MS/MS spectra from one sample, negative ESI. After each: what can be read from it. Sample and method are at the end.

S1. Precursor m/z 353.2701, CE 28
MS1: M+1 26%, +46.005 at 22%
57.0348 2 C3H5O-
71.0498 3 C4H7O-
73.0290 2
96.9603 5
198.0731 1
212.9489 4
237.2232 13 C16H29O-
253.1091 2
281.2127 24 C17H29O3- loss of C4H8O
282.2153 2
299.2242 9 C17H31O4- loss of C4H6
300.9650 4
307.2643 4 C20H35O2- loss of CH2O2
309.2793 3 C20H37O2- loss of CO2
311.2602 53 C19H35O3- loss of C2H2O
312.2625 4
335.2594 5 C21H35O3- loss of H2O
353.2704 100 precursor
-> Ion formula C21H37O4-; adduct and structure open. Retention time: 3.9 min.

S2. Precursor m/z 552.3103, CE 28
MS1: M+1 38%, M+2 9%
59.0141 9 C2H3O2-
78.9587 8 O3P-
121.1027 1
135.1181 1
152.9961 2
168.0434 5 C4H11NO4P-
177.1653 2
224.0697 5 C7H15NO5P-
229.1964 6 C17H25-
242.0802 14 C7H17NO6P-
249.1862 2
283.2436 33 C21H31-
284.2473 2
327.2336 100 C22H31O2-
328.2371 7
552.3105 98 precursor
-> Ion formula C29H47NO7P-; adduct and structure open. Retention time: 3.9 min.

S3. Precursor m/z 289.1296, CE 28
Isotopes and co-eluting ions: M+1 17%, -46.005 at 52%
57.0347 53 C3H5O-
58.0062 22
59.0140 43 C2H3O2-
87.0089 58 C3H3O3-
92.9658 12
95.0503 13 C6H7O-
97.0293 19 C5H5O2-
97.0660 43 C6H9O-
99.0453 14 C5H7O2-
112.9852 13
113.0611 12 C6H9O2-
185.0810 28
217.2766 13
289.1288 100 precursor
-> Best ion formula, uncertain: C13H21O7-. Retention time: 3.9 min.

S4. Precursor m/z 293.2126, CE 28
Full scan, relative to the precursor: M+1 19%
57.0348 1 C3H5O-
113.0976 5 C7H13O-
125.0975 1 C8H13O-
139.1134 1 C9H15O-
141.1288 1 C9H17O-
149.0974 1 C10H13O-
167.1078 1 C10H15O2-
177.1291 1 C12H17O-
179.1081 1 C11H15O2-
185.1185 5 C10H17O3-
195.1393 1 C12H19O2- loss of C6H10O
197.1183 1 C11H17O3- loss of C7H12
249.2222 1 C17H29O- loss of CO2
293.2129 100 precursor
-> Ion formula C18H29O3-; adduct and structure open. Retention time: 4.0 min.

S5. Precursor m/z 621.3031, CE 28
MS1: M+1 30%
57.0346 4 C3H5O-
61.9883 5
68.9947 6
78.9586 18 O3P-
106.8934 3
112.9861 19
147.9257 3
152.9963 73 C3H6O5P-
215.2754 10
223.0013 12 C6H8O7P-
224.0668 3
241.0118 29 C6H10O8P-
259.0219 4 C6H12O9P-
305.2492 81 C20H33O2-
315.0506 15 C16H11O7-
531.9916 4
609.3324 4
621.3030 100 precursor
-> Fragments are those of a lysophosphatidylinositol. Mass fits LPI 20:3, C29H51O12P, as [M-H]-. Retention time: 4.0 min.

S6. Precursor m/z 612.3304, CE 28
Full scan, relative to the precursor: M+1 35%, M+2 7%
59.0139 4 C2H3O2-
78.9585 3
152.9961 3
168.0432 2
215.1338 2
224.0693 3
229.1958 3
242.0798 6 C7H17NO6P-
283.2098 2
283.2434 22 C21H31-
300.9748 2
327.2337 44 C22H31O2-
327.2775 2
328.2350 3
552.3106 100 C29H47NO7P- loss of C2H4O2
552.3920 2
553.3162 12
612.3316 7 precursor
-> lysophosphatidylcholine; LPC 22:6; C30H50NO7P; [M+HCOO]-. Double-bond position and branching are not determined. Retention time: 4.0 min.

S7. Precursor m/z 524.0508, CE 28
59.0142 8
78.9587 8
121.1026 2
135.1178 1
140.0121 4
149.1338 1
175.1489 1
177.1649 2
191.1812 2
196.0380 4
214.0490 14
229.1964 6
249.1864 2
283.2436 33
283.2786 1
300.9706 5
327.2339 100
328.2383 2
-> No confident match or formula. Retention time: 4.1 min.

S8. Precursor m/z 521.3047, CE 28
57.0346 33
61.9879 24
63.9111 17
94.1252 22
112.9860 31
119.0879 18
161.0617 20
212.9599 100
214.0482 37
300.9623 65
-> Unknown. Retention time: 4.1 min.

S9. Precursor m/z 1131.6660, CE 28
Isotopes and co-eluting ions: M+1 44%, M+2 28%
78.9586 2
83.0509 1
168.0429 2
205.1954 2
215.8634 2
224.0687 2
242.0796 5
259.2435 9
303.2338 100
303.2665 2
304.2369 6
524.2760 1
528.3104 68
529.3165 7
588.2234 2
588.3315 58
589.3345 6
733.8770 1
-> No annotation. Retention time: 4.1 min.

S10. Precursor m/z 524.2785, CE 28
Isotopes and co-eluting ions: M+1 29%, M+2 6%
59.0141 7 C2H3O2-
78.9587 6 O3P-
83.0503 2
140.0119 6 C2H7NO4P-
152.9964 2
175.1473 2
177.1660 2
191.1821 2
196.0381 5 C5H11NO5P-
214.0485 15 C5H13NO6P-
229.1964 5 C17H25-
283.2437 33 C21H31-
283.2784 2
284.2482 2
300.9761 2
327.2337 100 C22H31O2-
328.2375 11
524.2791 94 precursor
-> LPE 22:6, C27H44NO7P, [M-H]-; lysophosphatidylethanolamine by its class-specific fragments. The chain is known only by its carbons and double bonds. Retention time: 4.1 min.

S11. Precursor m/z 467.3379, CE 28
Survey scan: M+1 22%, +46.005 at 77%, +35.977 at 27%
57.0349 7 C3H5O-
59.0141 11 C2H3O2-
73.9547 4
87.0088 6 C3H3O3-
97.0664 5 C6H9O-
112.9862 8
226.2165 4
255.1958 7 C15H27O3-
295.2282 5 C18H31O3-
297.2429 6 C18H33O3-
300.9454 4
300.9775 7
355.2856 24 C21H39O4-
405.3364 6 C26H45O3- loss of CH2O3
409.2981 4 C24H41O5- loss of C3H6O
423.3497 12 C26H47O4- loss of CO2
449.3266 10 C27H45O5- loss of H2O
467.3376 100 precursor
-> C27H47O6-; most likely C27H48O6 as [M-H]-. No structure assigned. Retention time: 4.2 min.

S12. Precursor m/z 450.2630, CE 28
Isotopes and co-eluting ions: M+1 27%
78.9587 4
140.0120 3
196.0383 9 C5H11NO5P-
214.0487 2
253.2176 100 C16H29O2-
254.2212 6
450.2635 40 precursor
-> lysophosphatidylethanolamine; LPE 16:1; C21H42NO7P; [M-H]-. Retention time: 4.2 min.

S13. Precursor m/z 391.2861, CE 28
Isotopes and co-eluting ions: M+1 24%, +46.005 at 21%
53.9428 3
57.0347 6 C3H5O-
87.0089 5 C3H3O3-
87.0450 8 C4H7O2-
128.9412 3
146.9756 3
184.1724 3
215.8787 7
229.1811 3 C13H25O3-
303.2346 27 C20H31O2- loss of C4H8O2
345.1580 3
373.2746 7 C24H37O3- loss of H2O
391.2865 100 precursor
-> Ion formula C24H39O4-; adduct and structure open. Retention time: 4.2 min.

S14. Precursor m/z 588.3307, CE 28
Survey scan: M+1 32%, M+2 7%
59.0142 2
78.9588 3
132.0750 1
152.9961 2
168.0439 2
205.1973 2
224.0703 2
242.0804 6 C7H17NO6P-
259.2438 9 C19H31-
299.9669 1
300.9757 2
303.2338 100 C20H31O2-
304.2368 7
361.3371 1
528.2167 2
528.3104 87 C27H47NO7P- loss of C2H4O2
529.3148 8
588.3306 10 precursor
-> Lipid: LPC 20:4 (C28H50NO7P, [M+HCOO]-). Retention time: 4.2 min.

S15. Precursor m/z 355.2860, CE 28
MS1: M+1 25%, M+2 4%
57.0349 2 C3H5O-
59.0141 1
73.0289 1
83.0499 1
269.2116 1
293.2491 1
297.2447 1
300.9500 2
309.2809 33 C20H37O2- loss of CH2O2
310.2844 1
337.2759 2 C21H37O3- loss of H2O
355.2864 100 precursor
-> Ion formula C21H39O4-; adduct and structure open. Retention time: 4.2 min.

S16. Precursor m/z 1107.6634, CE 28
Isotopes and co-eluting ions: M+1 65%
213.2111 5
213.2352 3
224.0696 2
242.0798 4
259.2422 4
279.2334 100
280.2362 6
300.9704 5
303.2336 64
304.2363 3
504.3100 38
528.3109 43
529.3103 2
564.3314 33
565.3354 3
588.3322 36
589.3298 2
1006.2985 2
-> No confident match or formula. Retention time: 4.2 min.

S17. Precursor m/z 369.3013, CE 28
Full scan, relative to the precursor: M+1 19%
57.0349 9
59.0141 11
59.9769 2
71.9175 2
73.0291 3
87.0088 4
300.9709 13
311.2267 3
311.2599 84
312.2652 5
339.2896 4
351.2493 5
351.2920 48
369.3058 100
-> No annotation. Retention time: 4.2 min.

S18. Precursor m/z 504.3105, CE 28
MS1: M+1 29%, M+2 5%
78.9587 2
168.0434 1
224.0695 1
242.0802 3
279.2334 100 C18H31O2-
280.2368 6
504.3106 30 precursor
-> C25H47NO7P-; most likely C25H48NO7P as [M-H]-. No structure assigned. Class: Glycerophospholipids. Retention time: 4.2 min.
Candidates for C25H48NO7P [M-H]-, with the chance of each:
CCCCCC=CCC=CCCCCCCCC(=O)OCC(O)COP(=O)(O)OCCN(C)C (in silico): 13%
CCCCCC=CCC=CCCCCCCCC(=O)OC(CO)COP(=O)(O)OCCN(C)C: 13%
other: 74%

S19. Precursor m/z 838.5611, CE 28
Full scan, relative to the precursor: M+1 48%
59.0141 2
112.9857 3
135.1178 3
179.1083 14 C11H15O2-
208.1100 4
214.1599 2
214.1815 6 C12H24NO2-
257.2273 7 C19H29-
279.2334 29 C18H31O2-
280.2397 2
300.9656 4
301.2183 8 C20H29O2-
319.2285 100 C20H31O3-
320.2327 9
504.3103 20 C25H47NO7P-
520.7263 2
685.4534 2
838.5666 9 precursor
-> Ion formula C44H82NNaO10P-; adduct and structure open. Another ion of the same compound would help confirm this. Retention time: 4.2 min.

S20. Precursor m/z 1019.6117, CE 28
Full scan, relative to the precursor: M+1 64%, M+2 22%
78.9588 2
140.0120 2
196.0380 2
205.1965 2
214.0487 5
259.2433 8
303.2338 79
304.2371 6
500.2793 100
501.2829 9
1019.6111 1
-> No annotation. Retention time: 4.3 min.

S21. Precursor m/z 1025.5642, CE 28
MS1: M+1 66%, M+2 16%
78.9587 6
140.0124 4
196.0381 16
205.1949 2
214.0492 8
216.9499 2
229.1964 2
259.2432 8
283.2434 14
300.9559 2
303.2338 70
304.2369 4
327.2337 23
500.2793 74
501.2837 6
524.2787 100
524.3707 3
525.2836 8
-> Unknown. Retention time: 4.3 min.

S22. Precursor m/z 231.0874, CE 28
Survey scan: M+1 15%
57.0348 7 C3H5O-
59.0141 18 C2H3O2-
71.0129 5
73.0288 7 C3H5O2-
87.0088 16 C3H3O3-
97.0662 7 C6H9O-
99.0456 5 C5H7O2-
111.0818 3 C7H11O-
125.0615 3 C7H9O2-
125.0979 4 C8H13O-
127.0767 5 C7H11O2-
143.0715 22 C7H11O3- loss of C3H4O3
169.0875 9 C9H13O3- loss of CH2O3
175.9420 4
187.0976 7 C9H15O4- loss of CO2
187.9418 7
213.0771 16 C10H13O5- loss of H2O
231.0874 100 precursor
-> Ion formula C10H15O6-; adduct and structure open. Retention time: 4.3 min.

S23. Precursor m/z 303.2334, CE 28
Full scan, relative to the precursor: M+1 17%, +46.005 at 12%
57.0347 2 C3H5O-
59.0142 5 C2H3O2-
71.0132 1 C3H3O2-
73.0288 1 C3H5O2-
87.0088 2
113.0609 1 C6H9O2-
125.0610 1 C7H9O2-
195.1025 1
205.1960 2 C15H25- loss of C5H6O2
215.1432 1
257.1047 1
259.2430 6 C19H31- loss of CO2
300.9478 1
300.9862 1
303.2338 100 precursor
-> Ion formula C20H31O2-; adduct and structure open. May be an in-source fragment. Retention time: 4.3 min.

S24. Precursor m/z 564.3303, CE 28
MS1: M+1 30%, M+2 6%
56.0351 1
152.9959 1
242.0801 2
279.2334 100 C18H31O2-
280.2372 5
504.3103 46 C25H47NO7P- loss of C2H4O2
505.3181 3
564.3322 6 precursor
-> Lipid: LPC 18:2 (C26H50NO7P, [M+HCOO]-). Retention time: 4.3 min.

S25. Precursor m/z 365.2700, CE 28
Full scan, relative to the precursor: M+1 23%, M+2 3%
173.0809 2
213.1597 3
297.2459 2
300.9760 1
303.2700 2
321.2802 9 C21H37O2- loss of CO2
329.2497 1
347.2597 100 C22H35O3- loss of H2O
348.2637 7
365.2703 70 precursor
-> Ion formula C22H37O4-; adduct and structure open. Retention time: 4.3 min.

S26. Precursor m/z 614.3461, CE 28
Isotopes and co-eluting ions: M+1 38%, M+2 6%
59.0142 3
61.9882 2
78.9587 3
112.9860 1
152.9961 3
168.0443 2
196.0379 1
224.0693 3
231.2122 2
242.0801 7 C7H17NO6P-
285.2592 10 C21H33-
329.2494 100 C22H33O2-
330.2530 8
554.3253 84 C29H49NO7P- loss of C2H4O2
555.3306 9
568.2578 2
614.3450 9 precursor
-> lysophosphatidylcholine; LPC 22:5; C30H52NO7P; [M+HCOO]-. Retention time: 4.3 min.

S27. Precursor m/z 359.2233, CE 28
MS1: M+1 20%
57.0349 43 C3H5O-
59.0141 100 C2H3O2-
87.0089 67 C3H3O3-
94.1192 35
97.0663 37 C6H9O-
99.0451 34 C5H7O2-
109.0661 31 C7H9O-
112.9864 25
139.0765 26 C8H11O2-
154.0600 26
157.1696 27
204.0768 28
281.8938 24
300.9506 35
313.1681 44
-> Ion formula C22H31O4-; adduct and structure open. Retention time: 4.3 min.

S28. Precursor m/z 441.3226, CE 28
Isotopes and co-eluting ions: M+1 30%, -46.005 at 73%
57.0348 3 C3H5O-
59.0141 9 C2H3O2-
73.0286 4
87.0087 10 C3H3O3-
89.0244 6 C3H5O3-
99.0452 6 C5H7O2-
112.9858 8
214.0423 7
300.9476 4
300.9805 3
339.2927 11
351.2899 15 C22H39O3- loss of C3H6O3
355.2861 8 C21H39O4- loss of C4H6O2
379.3213 6 C24H43O3- loss of CH2O3
395.3165 3 C24H43O4- loss of CH2O2
411.3122 4 C24H43O5- loss of CH2O
423.3152 4
441.3230 100 precursor
-> Ion formula C25H45O6-; adduct and structure open. Retention time: 4.4 min.

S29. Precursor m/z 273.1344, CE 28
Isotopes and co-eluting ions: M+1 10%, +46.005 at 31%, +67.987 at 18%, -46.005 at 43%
57.0348 33 C3H5O-
59.0141 76 C2H3O2-
61.8853 5
73.0288 8 C3H5O2-
87.0090 50 C3H3O3-
95.9009 5
96.0873 6
97.0658 14 C6H9O-
99.0451 16 C5H7O2-
101.0247 7 C4H5O3-
111.0828 7
113.0614 11 C6H9O2-
120.9671 5
125.0613 16 C7H9O2-
127.0401 10 C6H7O3-
169.0869 15 C9H13O3-
213.0770 100 C10H13O5- loss of C3H8O
273.1342 92 precursor
-> Ion formula C13H21O6-; adduct and structure open. Retention time: 4.4 min.

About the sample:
Organism: Mus musculus
Mass spectrometer: Thermo Q Exactive HF hybrid Orbitrap
Sample metadata: material: liver; medium: standard chow diet
Title: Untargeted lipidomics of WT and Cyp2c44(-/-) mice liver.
